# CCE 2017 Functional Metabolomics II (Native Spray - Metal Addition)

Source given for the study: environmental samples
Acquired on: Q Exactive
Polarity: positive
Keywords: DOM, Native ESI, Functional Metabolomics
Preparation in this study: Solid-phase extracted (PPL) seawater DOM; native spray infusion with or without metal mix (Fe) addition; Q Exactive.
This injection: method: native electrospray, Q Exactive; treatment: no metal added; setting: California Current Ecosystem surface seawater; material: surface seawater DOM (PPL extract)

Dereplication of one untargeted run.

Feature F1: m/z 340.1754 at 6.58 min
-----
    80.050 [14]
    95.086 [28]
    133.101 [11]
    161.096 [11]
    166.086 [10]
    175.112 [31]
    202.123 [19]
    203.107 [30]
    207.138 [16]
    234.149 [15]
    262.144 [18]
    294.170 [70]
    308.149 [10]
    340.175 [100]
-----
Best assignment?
Peaks explained: 294.170 C16H24NO4+, 262.144 C15H20NO3+, 203.107 C13H15O2+, 202.123 C13H16NO+, 175.112 C12H15O+, 95.086 C7H11+. Ion C17H26NO6+, likely [M+H]+ of C17H25NO6; structure open. Confidence 0.97.

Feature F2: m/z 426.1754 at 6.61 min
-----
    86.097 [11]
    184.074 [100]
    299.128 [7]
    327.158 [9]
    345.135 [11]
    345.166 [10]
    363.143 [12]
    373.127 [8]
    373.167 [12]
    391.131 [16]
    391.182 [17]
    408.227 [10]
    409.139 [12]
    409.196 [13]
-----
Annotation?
Not annotated.

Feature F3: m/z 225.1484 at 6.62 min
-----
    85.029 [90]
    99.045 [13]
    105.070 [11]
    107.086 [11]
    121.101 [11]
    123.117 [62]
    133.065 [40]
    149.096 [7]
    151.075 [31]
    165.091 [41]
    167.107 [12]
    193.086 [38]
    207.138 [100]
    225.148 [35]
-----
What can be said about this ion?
Fragments: 207.138 C13H19O2+, 123.117 C9H15+, 85.029 C4H5O2+. Ion formula C13H21O3+; adduct and structure open. Confidence 1.00.

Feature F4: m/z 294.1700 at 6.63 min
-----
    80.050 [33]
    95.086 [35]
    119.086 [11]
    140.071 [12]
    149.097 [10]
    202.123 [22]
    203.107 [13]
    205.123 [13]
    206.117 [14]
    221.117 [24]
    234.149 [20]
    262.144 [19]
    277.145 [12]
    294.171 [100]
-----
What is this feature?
Ion formula C16H24NO4+; adduct and structure open. Confidence 0.99.

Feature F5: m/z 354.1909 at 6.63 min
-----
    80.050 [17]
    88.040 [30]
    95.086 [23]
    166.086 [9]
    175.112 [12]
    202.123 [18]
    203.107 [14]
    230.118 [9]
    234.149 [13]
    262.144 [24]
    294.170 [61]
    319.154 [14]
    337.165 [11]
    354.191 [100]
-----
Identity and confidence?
Fragments: 294.170 C16H24NO4+, 88.040 C3H6NO2+. Ion formula C18H28NO6+; adduct and structure open. Confidence 0.99.

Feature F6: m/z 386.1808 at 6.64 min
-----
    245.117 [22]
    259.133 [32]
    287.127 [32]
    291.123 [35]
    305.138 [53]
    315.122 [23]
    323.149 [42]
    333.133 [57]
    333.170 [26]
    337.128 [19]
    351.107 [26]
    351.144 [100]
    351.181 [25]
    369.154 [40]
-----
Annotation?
Ion C18H28NO8+, likely [M+NH4]+ of C18H24O8; structure open. Confidence 0.95.

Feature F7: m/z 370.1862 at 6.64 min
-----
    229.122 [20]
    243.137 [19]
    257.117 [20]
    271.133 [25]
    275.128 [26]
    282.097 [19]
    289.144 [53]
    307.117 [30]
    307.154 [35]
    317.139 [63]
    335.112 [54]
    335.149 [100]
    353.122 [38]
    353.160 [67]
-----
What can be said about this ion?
Ion C18H28NO7+, likely [M+NH4]+ of C18H24O7; structure open. Confidence 0.97.

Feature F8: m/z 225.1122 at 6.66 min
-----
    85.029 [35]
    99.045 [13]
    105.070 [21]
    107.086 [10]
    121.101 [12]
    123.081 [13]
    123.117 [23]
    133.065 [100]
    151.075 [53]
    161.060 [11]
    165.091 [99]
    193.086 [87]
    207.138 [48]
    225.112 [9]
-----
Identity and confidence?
Ion formula C12H17O4+; adduct and structure open. Confidence 1.00.

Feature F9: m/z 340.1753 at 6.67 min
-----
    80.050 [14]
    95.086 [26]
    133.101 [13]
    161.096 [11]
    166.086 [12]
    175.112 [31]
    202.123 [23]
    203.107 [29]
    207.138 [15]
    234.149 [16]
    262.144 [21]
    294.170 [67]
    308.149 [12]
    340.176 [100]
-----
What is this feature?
Assigned ions: 294.170 C16H24NO4+, 262.144 C15H20NO3+, 203.107 C13H15O2+, 202.123 C13H16NO+, 175.112 C12H15O+, 95.086 C7H11+. Ion formula C17H26NO6+; adduct and structure open. Confidence 1.00.

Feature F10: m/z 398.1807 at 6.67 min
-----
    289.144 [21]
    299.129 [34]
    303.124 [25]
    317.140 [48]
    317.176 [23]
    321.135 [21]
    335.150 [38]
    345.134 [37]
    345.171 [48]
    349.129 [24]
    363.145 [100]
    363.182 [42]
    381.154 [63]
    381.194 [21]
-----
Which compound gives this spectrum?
Fragment formulas: 381.154 C19H25O8+, 363.145 C19H23O7+, 335.150 C18H23O6+, 317.140 C18H21O5+. Ion C19H28NO8+, likely [M+NH4]+ of C19H24O8; structure open. Confidence 0.97.

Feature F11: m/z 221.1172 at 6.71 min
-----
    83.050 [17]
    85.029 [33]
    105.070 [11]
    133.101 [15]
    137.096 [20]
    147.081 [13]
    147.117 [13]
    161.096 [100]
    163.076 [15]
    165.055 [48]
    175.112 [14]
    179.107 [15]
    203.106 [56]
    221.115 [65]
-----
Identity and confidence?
Unassigned.

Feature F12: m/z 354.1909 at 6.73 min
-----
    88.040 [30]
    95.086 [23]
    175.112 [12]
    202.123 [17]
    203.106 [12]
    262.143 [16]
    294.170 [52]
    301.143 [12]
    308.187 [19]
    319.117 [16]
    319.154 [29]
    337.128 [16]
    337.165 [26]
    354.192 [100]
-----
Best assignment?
Assigned ions: 294.170 C16H24NO4+, 88.040 C3H6NO2+. Ion formula C18H28NO6+; adduct and structure open. Confidence 0.99.

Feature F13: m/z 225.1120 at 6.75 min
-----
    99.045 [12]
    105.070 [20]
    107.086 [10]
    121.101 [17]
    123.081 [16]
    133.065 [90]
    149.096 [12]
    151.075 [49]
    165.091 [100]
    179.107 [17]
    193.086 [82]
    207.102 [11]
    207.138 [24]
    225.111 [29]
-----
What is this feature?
Fragment formulas: 193.086 C11H13O3+, 165.091 C10H13O2+, 151.075 C9H11O2+, 133.065 C9H9O+. Ion formula C12H17O4+; adduct and structure open. Confidence 1.00.

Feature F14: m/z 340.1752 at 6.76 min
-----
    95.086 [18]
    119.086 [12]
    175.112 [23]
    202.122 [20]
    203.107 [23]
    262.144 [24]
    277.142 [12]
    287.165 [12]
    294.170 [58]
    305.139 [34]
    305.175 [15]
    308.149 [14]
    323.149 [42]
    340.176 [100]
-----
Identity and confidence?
Fragment formulas: 323.149 C17H23O6+, 305.139 C17H21O5+, 294.170 C16H24NO4+. Ion formula C17H26NO6+; adduct and structure open. Confidence 1.00.

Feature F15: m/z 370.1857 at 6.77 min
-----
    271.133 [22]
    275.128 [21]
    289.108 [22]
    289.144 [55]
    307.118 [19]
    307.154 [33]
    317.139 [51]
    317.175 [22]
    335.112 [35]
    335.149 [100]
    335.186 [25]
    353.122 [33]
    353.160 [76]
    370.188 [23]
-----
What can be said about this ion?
Ion C18H28NO7+, likely [M+NH4]+ of C18H24O7; structure open. Confidence 0.97.

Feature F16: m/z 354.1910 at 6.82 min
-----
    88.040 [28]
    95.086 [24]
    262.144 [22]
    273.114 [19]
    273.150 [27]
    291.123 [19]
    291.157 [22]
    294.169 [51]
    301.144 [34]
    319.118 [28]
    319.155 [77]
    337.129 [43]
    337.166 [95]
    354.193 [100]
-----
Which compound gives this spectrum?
Main product ions: 337.166 C18H25O6+, 319.155 C18H23O5+. Ion formula C18H28NO6+; adduct and structure open. Confidence 0.91.

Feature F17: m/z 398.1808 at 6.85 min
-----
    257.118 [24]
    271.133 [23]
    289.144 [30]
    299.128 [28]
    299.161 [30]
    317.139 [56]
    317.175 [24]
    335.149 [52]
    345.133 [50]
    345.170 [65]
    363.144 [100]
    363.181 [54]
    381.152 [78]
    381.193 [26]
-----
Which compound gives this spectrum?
Ion C19H28NO8+, likely [M+NH4]+ of C19H24O8; structure open. Confidence 0.97.

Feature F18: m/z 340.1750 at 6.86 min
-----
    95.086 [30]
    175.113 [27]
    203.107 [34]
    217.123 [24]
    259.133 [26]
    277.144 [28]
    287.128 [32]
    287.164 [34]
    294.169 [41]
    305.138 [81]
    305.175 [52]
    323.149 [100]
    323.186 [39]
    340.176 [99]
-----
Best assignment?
Ion formula C17H26NO6+; adduct and structure open. Confidence 1.00.

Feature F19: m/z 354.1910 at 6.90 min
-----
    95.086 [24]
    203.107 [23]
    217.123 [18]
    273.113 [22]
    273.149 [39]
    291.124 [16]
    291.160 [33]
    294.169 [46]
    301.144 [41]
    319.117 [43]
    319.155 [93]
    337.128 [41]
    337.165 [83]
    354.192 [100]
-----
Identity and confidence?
Main product ions: 337.165 C18H25O6+, 319.155 C18H23O5+, 301.144 C18H21O4+, 273.149 C17H21O3+. Ion C18H28NO6+, likely [M+NH4]+ of C18H24O6; structure open. Confidence 0.95.

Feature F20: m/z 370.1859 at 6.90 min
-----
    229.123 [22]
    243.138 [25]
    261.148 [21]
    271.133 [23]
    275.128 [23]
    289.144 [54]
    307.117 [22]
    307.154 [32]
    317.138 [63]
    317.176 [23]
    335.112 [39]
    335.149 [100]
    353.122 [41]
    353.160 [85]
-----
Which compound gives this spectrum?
Peaks explained: 353.160 C18H25O7+, 335.149 C18H23O6+, 317.138 C18H21O5+, 289.144 C17H21O4+, 275.128 C16H19O4+, 271.133 C17H19O3+. Ion C18H28NO7+, likely [M+NH4]+ of C18H24O7; structure open. Confidence 0.96.

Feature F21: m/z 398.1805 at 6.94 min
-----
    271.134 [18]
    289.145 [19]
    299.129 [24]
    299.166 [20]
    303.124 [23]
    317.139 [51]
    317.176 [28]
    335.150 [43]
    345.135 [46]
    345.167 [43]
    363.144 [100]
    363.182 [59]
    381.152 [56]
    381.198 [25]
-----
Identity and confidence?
Peaks explained: 363.144 C19H23O7+, 345.135 C19H21O6+, 317.139 C18H21O5+. Ion C19H28NO8+, likely [M+NH4]+ of C19H24O8; structure open. Confidence 0.96.

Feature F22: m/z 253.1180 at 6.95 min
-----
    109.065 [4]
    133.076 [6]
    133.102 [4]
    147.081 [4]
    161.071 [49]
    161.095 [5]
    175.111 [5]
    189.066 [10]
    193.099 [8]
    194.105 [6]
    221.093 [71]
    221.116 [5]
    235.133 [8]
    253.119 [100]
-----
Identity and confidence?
Main product ions: 221.093 C11H13N2O3+, 189.066 C10H9N2O2+, 161.071 C9H9N2O+. Ion C12H17N2O4+, likely [M+H]+ of C12H16N2O4; structure open. Confidence 0.95.

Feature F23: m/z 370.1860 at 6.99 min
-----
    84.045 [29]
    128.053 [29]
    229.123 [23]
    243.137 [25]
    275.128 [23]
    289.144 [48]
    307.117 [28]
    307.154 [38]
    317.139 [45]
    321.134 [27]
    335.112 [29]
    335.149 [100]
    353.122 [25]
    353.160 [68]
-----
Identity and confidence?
Ion formula C18H28NO7+; adduct and structure open. Confidence 1.00.

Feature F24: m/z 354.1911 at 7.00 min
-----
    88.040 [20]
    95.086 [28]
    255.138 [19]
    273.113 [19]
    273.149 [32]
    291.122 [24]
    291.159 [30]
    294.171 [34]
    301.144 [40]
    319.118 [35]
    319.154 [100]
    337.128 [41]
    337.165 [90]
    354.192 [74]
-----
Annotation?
Ion formula C18H28NO6+; adduct and structure open. Confidence 1.00.

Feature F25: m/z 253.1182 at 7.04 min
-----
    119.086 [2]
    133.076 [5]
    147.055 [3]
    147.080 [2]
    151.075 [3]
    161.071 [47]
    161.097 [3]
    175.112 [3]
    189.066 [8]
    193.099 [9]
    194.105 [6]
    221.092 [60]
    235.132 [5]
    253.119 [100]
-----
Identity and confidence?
Ion C12H17N2O4+, likely [M+H]+ of C12H16N2O4; structure open. Confidence 0.98.
Structure candidates for C12H16N2O4 [M+H]+, most likely first: methyl 3-[5-(3-methoxy-3-oxopropyl)pyrazin-2-yl]propanoate, COC(=O)CCc1cnc(CCC(=O)OC)cn1 (0.11); something else (0.89)

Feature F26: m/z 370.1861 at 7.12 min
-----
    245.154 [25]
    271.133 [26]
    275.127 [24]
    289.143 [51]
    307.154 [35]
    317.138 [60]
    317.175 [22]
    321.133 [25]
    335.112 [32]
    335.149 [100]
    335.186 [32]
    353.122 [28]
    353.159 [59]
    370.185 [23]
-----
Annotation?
Ion C18H28NO7+, likely [M+NH4]+ of C18H24O7; structure open. Confidence 0.95.

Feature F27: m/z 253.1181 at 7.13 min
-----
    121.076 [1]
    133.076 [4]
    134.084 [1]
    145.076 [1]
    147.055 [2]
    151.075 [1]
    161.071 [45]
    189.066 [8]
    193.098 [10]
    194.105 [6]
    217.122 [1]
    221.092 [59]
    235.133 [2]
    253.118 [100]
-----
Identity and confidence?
Ion C12H17N2O4+, likely [M+H]+ of C12H16N2O4; structure open. Confidence 0.99.
Structure candidates for C12H16N2O4 [M+H]+, most likely first: methyl 3-[5-(3-methoxy-3-oxopropyl)pyrazin-2-yl]propanoate, COC(=O)CCc1cnc(CCC(=O)OC)cn1 (0.11); something else (0.89)

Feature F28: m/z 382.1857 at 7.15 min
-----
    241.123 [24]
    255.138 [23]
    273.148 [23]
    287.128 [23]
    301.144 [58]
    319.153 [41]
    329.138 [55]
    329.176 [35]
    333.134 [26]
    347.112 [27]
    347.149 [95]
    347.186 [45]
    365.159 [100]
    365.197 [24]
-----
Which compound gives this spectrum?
Ion C19H28NO7+, likely [M+NH4]+ of C19H24O7; structure open. Confidence 0.94.

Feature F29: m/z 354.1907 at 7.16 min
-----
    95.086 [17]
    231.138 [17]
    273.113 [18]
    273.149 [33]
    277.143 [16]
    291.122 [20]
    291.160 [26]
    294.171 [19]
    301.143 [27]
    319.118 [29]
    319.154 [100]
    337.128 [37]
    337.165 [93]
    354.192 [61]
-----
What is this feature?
Ion C18H28NO6+, likely [M+NH4]+ of C18H24O6; structure open. Confidence 0.95.

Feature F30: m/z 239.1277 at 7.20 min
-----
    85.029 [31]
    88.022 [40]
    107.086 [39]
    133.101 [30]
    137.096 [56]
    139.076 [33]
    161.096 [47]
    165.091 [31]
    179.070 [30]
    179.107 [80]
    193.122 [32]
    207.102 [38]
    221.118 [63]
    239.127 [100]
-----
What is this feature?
No confident match or formula.

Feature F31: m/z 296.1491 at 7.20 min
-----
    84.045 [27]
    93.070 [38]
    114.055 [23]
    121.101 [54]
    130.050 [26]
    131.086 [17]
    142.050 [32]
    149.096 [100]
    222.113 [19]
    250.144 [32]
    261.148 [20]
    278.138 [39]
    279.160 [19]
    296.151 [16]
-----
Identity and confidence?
Fragments: 250.144 C14H20NO3+, 149.096 C10H13O+, 142.050 C6H8NO3+, 130.050 C5H8NO3+, 93.070 C7H9+, 84.045 C4H6NO+. Ion formula C15H22NO5+; adduct and structure open. Confidence 1.00.

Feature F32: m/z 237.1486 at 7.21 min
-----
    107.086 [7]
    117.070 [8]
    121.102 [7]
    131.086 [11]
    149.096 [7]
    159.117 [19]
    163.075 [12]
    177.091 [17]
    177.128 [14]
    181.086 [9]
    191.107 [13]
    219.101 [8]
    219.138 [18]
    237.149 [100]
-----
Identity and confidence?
Assigned ions: 219.138 C14H19O2+, 177.091 C11H13O2+, 159.117 C12H15+. Ion C14H21O3+, likely [M+H]+ of C14H20O3; structure open. Confidence 0.88.

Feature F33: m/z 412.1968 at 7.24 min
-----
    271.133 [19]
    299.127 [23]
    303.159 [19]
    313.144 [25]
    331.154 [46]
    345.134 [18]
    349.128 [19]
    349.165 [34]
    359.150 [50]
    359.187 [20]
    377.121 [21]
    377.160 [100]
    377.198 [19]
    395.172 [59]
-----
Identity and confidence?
Ion C20H30NO8+, likely [M+NH4]+ of C20H26O8; structure open. Confidence 0.97.
